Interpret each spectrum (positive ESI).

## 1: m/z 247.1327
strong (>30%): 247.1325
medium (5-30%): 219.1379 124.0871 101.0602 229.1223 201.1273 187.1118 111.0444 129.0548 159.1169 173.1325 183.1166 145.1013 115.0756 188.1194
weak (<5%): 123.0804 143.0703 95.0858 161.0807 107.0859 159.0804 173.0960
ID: The ion is C15H19O3+. (p = 1.00). Retention time: 418 s.
Annotated peaks: m/z 247.1325 C15H19O3+ (precursor); m/z 229.1223 C15H17O2+ loss of H2O; m/z 219.1379 C14H19O2+ loss of CO; m/z 201.1273 C14H17O+ loss of CH2O2; m/z 188.1194 C13H16O+•; m/z 187.1118 C13H15O+ loss of C2H4O2; m/z 183.1166 C14H15+ loss of CH2O2 + H2O; m/z 173.1325 C13H17+ loss of C2H2O3; m/z 173.0960 C12H13O+ loss of C3H6O2; m/z 159.1169 C12H15+ loss of C3H4O3; m/z 159.0804 C11H11O+ loss of C4H8O2; m/z 145.1013 C11H13+; m/z 143.0703 C7H11O3+; m/z 129.0548 C6H9O3+; m/z 123.0804 C8H11O+; m/z 115.0756 C6H11O2+; m/z 111.0444 C6H7O2+; m/z 107.0859 C8H11+; m/z 101.0602 C5H9O2+; m/z 95.0858 C7H11+

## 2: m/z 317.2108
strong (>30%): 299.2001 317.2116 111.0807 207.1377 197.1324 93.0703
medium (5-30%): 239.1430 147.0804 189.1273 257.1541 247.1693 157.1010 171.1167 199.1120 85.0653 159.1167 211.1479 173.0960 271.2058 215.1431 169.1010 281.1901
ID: The ion is C20H29O3+. (p = 1.00). Retention time: 423 s.
Annotated peaks: m/z 317.2116 C20H29O3+ (precursor); m/z 299.2001 C20H27O2+ loss of H2O; m/z 281.1901 C20H25O+ loss of 2 H2O; m/z 271.2058 C19H27O+ loss of CH2O2; m/z 257.1541 C17H21O2+ loss of C3H8O; m/z 247.1693 C16H23O2+ loss of C4H6O; m/z 239.1430 C17H19O+ loss of C3H10O2; m/z 215.1431 C15H19O+; m/z 211.1479 C16H19+; m/z 207.1377 C13H19O2+; m/z 199.1120 C14H15O+; m/z 197.1324 C15H17+; m/z 189.1273 C13H17O+; m/z 173.0960 C12H13O+; m/z 171.1167 C13H15+; m/z 169.1010 C13H13+; m/z 159.1167 C12H15+; m/z 157.1010 C12H13+; m/z 147.0804 C10H11O+; m/z 111.0807 C7H11O+; m/z 93.0703 C7H9+; m/z 85.0653 C5H9O+

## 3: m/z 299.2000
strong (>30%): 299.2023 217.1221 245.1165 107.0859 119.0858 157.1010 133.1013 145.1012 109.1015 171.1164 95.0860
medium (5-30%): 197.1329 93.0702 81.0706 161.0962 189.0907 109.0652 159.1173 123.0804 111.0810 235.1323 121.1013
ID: The ion is C20H27O2+. (p = 0.99). Retention time: 411 s.
Annotated peaks: m/z 299.2023 C20H27O2+ (precursor); m/z 217.1221 C14H17O2+ loss of C6H10; m/z 197.1329 C15H17+; m/z 189.0907 C12H13O2+; m/z 171.1164 C13H15+; m/z 161.0962 C11H13O+; m/z 159.1173 C12H15+; m/z 157.1010 C12H13+; m/z 145.1012 C11H13+; m/z 133.1013 C10H13+; m/z 123.0804 C8H11O+; m/z 121.1013 C9H13+; m/z 119.0858 C9H11+; m/z 111.0810 C7H11O+; m/z 109.1015 C8H13+; m/z 109.0652 C7H9O+; m/z 107.0859 C8H11+; m/z 95.0860 C7H11+; m/z 93.0702 C7H9+; m/z 81.0706 C6H9+

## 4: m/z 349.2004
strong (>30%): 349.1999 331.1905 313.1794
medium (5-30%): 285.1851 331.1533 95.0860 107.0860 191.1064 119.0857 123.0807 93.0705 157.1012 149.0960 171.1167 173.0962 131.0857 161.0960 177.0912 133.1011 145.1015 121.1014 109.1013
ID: The ion is C20H29O5+. (p = 1.00). Retention time: 428 s.
Annotated peaks: m/z 349.1999 C20H29O5+ (precursor); m/z 331.1905 C20H27O4+ loss of H2O; m/z 313.1794 C20H25O3+ loss of 2 H2O; m/z 285.1851 C19H25O2+ loss of CH2O2 + H2O; m/z 191.1064 C12H15O2+; m/z 177.0912 C11H13O2+; m/z 173.0962 C12H13O+; m/z 171.1167 C13H15+; m/z 161.0960 C11H13O+; m/z 157.1012 C12H13+; m/z 149.0960 C10H13O+; m/z 145.1015 C11H13+; m/z 133.1011 C10H13+; m/z 131.0857 C10H11+; m/z 123.0807 C8H11O+; m/z 121.1014 C9H13+; m/z 119.0857 C9H11+; m/z 109.1013 C8H13+; m/z 107.0860 C8H11+; m/z 95.0860 C7H11+; m/z 93.0705 C7H9+

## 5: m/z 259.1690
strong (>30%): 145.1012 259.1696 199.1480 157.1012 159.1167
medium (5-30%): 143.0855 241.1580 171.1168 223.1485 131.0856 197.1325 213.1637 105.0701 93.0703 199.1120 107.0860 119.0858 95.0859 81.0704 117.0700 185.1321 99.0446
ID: The ion is C17H23O2+. (p = 1.00). Retention time: 424 s.
Annotated peaks: m/z 259.1696 C17H23O2+ (precursor); m/z 241.1580 C17H21O+ loss of H2O; m/z 223.1485 C17H19+ loss of 2 H2O; m/z 213.1637 C16H21+ loss of CH2O2; m/z 199.1480 C15H19+ loss of C2H4O2; m/z 199.1120 C14H15O+ loss of C3H8O; m/z 197.1325 C15H17+ loss of C2H6O2; m/z 185.1321 C14H17+ loss of C3H6O2; m/z 171.1168 C13H15+ loss of C4H8O2; m/z 159.1167 C12H15+; m/z 157.1012 C12H13+; m/z 145.1012 C11H13+; m/z 143.0855 C11H11+; m/z 131.0856 C10H11+; m/z 119.0858 C9H11+; m/z 117.0700 C9H9+; m/z 107.0860 C8H11+; m/z 105.0701 C8H9+; m/z 99.0446 C5H7O2+; m/z 95.0859 C7H11+; m/z 93.0703 C7H9+; m/z 81.0704 C6H9+

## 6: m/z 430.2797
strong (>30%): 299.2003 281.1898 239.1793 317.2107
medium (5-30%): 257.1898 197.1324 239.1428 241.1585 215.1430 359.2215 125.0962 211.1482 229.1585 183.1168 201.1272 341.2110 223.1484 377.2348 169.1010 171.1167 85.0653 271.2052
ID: C22H40NO7+; most likely C22H36O7 as [M+NH4]+. No structure assigned. Class: Prenol lipids. (p = 0.95). Retention time: 408 s.
Annotated peaks: m/z 359.2215 C22H31O4+ loss of H9NO3; m/z 341.2110 C22H29O3+ loss of H11NO4; m/z 317.2107 C20H29O3+; m/z 299.2003 C20H27O2+; m/z 281.1898 C20H25O+; m/z 271.2052 C19H27O+; m/z 229.1585 C16H21O+; m/z 223.1484 C17H19+; m/z 215.1430 C15H19O+; m/z 211.1482 C16H19+; m/z 201.1272 C14H17O+; m/z 197.1324 C15H17+; m/z 183.1168 C14H15+; m/z 171.1167 C13H15+; m/z 169.1010 C13H13+; m/z 125.0962 C8H13O+; m/z 85.0653 C5H9O+

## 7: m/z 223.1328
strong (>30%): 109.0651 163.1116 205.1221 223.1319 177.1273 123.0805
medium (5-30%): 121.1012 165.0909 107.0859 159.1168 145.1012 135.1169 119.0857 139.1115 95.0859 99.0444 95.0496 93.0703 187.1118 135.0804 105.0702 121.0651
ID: The ion is C13H19O3+. (p = 1.00). Retention time: 421 s.
Annotated peaks: m/z 223.1319 C13H19O3+ (precursor); m/z 205.1221 C13H17O2+ loss of H2O; m/z 187.1118 C13H15O+ loss of 2 H2O; m/z 177.1273 C12H17O+ loss of CH2O2; m/z 165.0909 C10H13O2+ loss of C3H6O; m/z 163.1116 C11H15O+ loss of C2H4O2; m/z 159.1168 C12H15+ loss of CH2O2 + H2O; m/z 145.1012 C11H13+ loss of C2H6O3; m/z 139.1115 C9H15O+ loss of C4H4O2; m/z 135.1169 C10H15+ loss of C3H4O3; m/z 135.0804 C9H11O+ loss of C4H8O2; m/z 123.0805 C8H11O+; m/z 121.1012 C9H13+; m/z 121.0651 C8H9O+; m/z 119.0857 C9H11+; m/z 109.0651 C7H9O+; m/z 107.0859 C8H11+; m/z 105.0702 C8H9+; m/z 99.0444 C5H7O2+; m/z 95.0859 C7H11+; m/z 95.0496 C6H7O+; m/z 93.0703 C7H9+

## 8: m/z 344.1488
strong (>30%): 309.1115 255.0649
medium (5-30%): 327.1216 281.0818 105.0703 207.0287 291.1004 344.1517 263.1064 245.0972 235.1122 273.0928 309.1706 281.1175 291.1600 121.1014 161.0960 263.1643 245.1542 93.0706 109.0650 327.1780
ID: C19H22NO5+; most likely C19H18O5 as [M+NH4]+. No structure assigned. (p = 0.97). Retention time: 411 s.
Annotated peaks: m/z 344.1517 C19H22NO5+ (precursor); m/z 309.1115 C19H17O4+ loss of H2O + NH3; m/z 281.1175 C18H17O3+ loss of CH5NO2; m/z 281.0818 C17H13O4+ loss of C2H9NO; m/z 263.1064 C18H15O2+ loss of CH7NO3; m/z 255.0649 C15H11O4+ loss of C4H11NO; m/z 245.1542 C16H21O2+ loss of C3HNO3; m/z 245.0972 C18H13O+ loss of CH9NO4; m/z 235.1122 C17H15O+; m/z 207.0287 C10H7O5+; m/z 161.0960 C11H13O+; m/z 121.1014 C9H13+; m/z 109.0650 C7H9O+; m/z 105.0703 C8H9+; m/z 93.0706 C7H9+

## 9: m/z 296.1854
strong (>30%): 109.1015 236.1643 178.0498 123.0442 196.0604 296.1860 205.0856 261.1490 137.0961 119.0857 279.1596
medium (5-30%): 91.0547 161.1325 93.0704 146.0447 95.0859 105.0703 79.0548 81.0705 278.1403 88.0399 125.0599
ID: The ion is C16H26NO4+. (p = 1.00). Retention time: 408 s.
Annotated peaks: m/z 296.1860 C16H26NO4+ (precursor); m/z 279.1596 C16H23O4+ loss of NH3; m/z 261.1490 C16H21O3+ loss of H2O + NH3; m/z 236.1643 C14H22NO2+ loss of C2H4O2; m/z 196.0604 C9H10NO4+; m/z 161.1325 C12H17+; m/z 146.0447 C5H8NO4+; m/z 137.0961 C9H13O+; m/z 125.0599 C7H9O2+; m/z 123.0442 C7H7O2+; m/z 119.0857 C9H11+; m/z 109.1015 C8H13+; m/z 105.0703 C8H9+; m/z 95.0859 C7H11+; m/z 93.0704 C7H9+; m/z 91.0547 C7H7+; m/z 88.0399 C3H6NO2+; m/z 81.0705 C6H9+; m/z 79.0548 C6H7+

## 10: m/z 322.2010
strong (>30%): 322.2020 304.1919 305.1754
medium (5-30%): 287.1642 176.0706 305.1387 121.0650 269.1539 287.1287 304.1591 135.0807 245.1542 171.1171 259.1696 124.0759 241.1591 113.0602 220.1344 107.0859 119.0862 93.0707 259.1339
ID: The ion is C18H28NO4+. (p = 1.00). Retention time: 425 s.
Annotated peaks: m/z 322.2020 C18H28NO4+ (precursor); m/z 305.1754 C18H25O4+ loss of NH3; m/z 304.1919 C18H26NO3+ loss of H2O; m/z 287.1642 C18H23O3+ loss of H2O + NH3; m/z 269.1539 C18H21O2+ loss of 2 H2O + NH3; m/z 259.1696 C17H23O2+ loss of CH5NO2; m/z 259.1339 C16H19O3+ loss of C2H9NO; m/z 245.1542 C16H21O2+ loss of C2H7NO2; m/z 241.1591 C17H21O+ loss of CH7NO3; m/z 220.1344 C13H18NO2+; m/z 176.0706 C10H10NO2+; m/z 171.1171 C13H15+; m/z 135.0807 C9H11O+; m/z 124.0759 C7H10NO+; m/z 121.0650 C8H9O+; m/z 119.0862 C9H11+; m/z 113.0602 C6H9O2+; m/z 107.0859 C8H11+; m/z 93.0707 C7H9+

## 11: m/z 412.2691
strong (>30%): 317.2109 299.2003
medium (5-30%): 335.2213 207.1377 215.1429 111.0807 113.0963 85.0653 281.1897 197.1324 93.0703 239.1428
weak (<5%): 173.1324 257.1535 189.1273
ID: C22H38NO6+; most likely C22H34O6 as [M+NH4]+. No structure assigned. (p = 0.95). Retention time: 423 s.
Annotated peaks: m/z 335.2213 C20H31O4+ loss of C2H7NO2; m/z 317.2109 C20H29O3+ loss of C2H9NO3; m/z 299.2003 C20H27O2+; m/z 281.1897 C20H25O+; m/z 215.1429 C15H19O+; m/z 207.1377 C13H19O2+; m/z 197.1324 C15H17+; m/z 189.1273 C13H17O+; m/z 173.1324 C13H17+; m/z 113.0963 C7H13O+; m/z 111.0807 C7H11O+; m/z 93.0703 C7H9+; m/z 85.0653 C5H9O+

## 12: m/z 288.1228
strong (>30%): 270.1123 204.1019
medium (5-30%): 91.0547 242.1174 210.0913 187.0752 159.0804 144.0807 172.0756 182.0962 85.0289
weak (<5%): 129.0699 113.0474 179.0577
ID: C16H18NO4+; most likely C16H17NO4 as [M+H]+. No structure assigned. (p = 0.90). Retention time: 416 s.
Annotated peaks: m/z 270.1123 C16H16NO3+ loss of H2O; m/z 242.1174 C15H16NO2+ loss of CH2O2; m/z 210.0913 C14H12NO+ loss of C2H6O3; m/z 204.1019 C12H14NO2+ loss of C4H4O2; m/z 187.0752 C12H11O2+; m/z 182.0962 C13H12N+; m/z 172.0756 C11H10NO+; m/z 159.0804 C11H11O+; m/z 144.0807 C10H10N+; m/z 129.0699 C10H9+; m/z 91.0547 C7H7+; m/z 85.0289 C4H5O2+

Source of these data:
Source given for the study: environmental samples
MS platform: Q Exactive
Depth (m): 10
Setting: nearshore
Method: C18 reverse phase, Q Exactive
Material: seawater dissolved organic matter
Extract: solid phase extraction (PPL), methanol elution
Project: DOM samples from Aruba 2019
Tags: dissolved organic matter
MassIVE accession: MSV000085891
